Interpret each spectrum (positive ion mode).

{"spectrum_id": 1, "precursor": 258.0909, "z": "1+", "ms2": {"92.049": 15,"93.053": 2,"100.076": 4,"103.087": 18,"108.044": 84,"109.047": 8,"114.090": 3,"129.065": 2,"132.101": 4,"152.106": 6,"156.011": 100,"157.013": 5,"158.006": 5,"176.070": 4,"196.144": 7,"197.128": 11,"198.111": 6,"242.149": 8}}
C10H16N3O3S+; most likely C10H15N3O3S as [M+H]+. No structure assigned. Likely class: Benzene and substituted derivatives. Confidence 0.90. Retention time: 0.6 min.
Peaks:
- 92.049 C6H6N+
- 100.076 C5H10NO+
- 103.087 C4H11N2O+
- 108.044 C6H6NO+
- 152.106 C9H14NO+
- 156.011 C6H6NO2S+
- 198.111 C10H16NO3+ (loss of N2S)

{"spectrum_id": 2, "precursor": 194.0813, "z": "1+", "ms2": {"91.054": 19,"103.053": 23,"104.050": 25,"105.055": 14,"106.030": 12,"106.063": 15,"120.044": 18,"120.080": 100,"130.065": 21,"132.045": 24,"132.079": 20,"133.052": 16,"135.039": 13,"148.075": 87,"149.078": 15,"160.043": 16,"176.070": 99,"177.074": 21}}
C10H12NO3+; most likely C10H11NO3 as [M+H]+. No structure assigned. Confidence 0.91. Retention time: 0.6 min.
Peaks:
- 91.054 C7H7+
- 103.053 C8H7+ (loss of C2H5NO3)
- 104.050 C7H6N+ (loss of C3H6O3)
- 105.055 C4H9O3+ (loss of C6H3N)
- 120.044 C7H6NO+ (loss of C3H6O2)
- 120.080 C8H10N+ (loss of C2H2O3)
- 130.065 C9H8N+ (loss of CH2O2 + H2O)
- 132.045 C8H6NO+ (loss of C2H6O2)
- 133.052 C8H7NO+•
- 148.075 C9H10NO+ (loss of CH2O2)
- 176.070 C10H10NO2+ (loss of H2O)
Structure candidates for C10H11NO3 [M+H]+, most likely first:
- Gentioflavine, CC1NC=C2C(=O)OCCC2=C1C=O, p=0.16
- 4-oxo-5,6,7,8-tetrahydro-1H-quinoline-3-carboxylic acid, O=C(O)c1c[nH]c2c(c1=O)CCCC2, p=0.08
- CC1CCc2[nH]c(=O)c(C(=O)O)cc21, p=0.04
- something else, p=0.72

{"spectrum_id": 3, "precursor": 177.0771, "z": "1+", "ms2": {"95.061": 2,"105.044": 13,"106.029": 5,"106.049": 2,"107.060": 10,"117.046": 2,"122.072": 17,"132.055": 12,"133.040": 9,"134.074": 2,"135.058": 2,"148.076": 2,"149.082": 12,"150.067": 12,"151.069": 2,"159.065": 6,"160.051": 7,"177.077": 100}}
C8H9N4O+; most likely C8H8N4O as [M+H]+. No structure assigned. Confidence 0.96. Retention time: 0.6 min.
Peaks:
- 95.061 C5H7N2+ (loss of C3H2N2O)
- 105.044 C6H5N2+ (loss of C2H4N2O)
- 107.060 C6H7N2+ (loss of C2H2N2O)
- 122.072 C6H8N3+ (loss of C2HNO)
- 132.055 C7H6N3+ (loss of CH3NO)
- 133.040 C7H5N2O+ (loss of CH4N2)
- 149.082 C7H9N4+ (loss of CO)
- 159.065 C8H7N4+ (loss of H2O)
- 177.077 C8H9N4O+ (precursor)
Structure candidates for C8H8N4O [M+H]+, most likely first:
- 6,7-diamino-3H-quinazolin-4-one, Nc1cc2nc[nH]c(=O)c2cc1N, p=0.08
- Nc1ccc(N)c2c(=O)[nH]cnc12 (in silico), p=0.05
- something else, p=0.87

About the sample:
The study covers: Homo sapiens, Rattus norvegicus
Acquired on: maXis
Preparation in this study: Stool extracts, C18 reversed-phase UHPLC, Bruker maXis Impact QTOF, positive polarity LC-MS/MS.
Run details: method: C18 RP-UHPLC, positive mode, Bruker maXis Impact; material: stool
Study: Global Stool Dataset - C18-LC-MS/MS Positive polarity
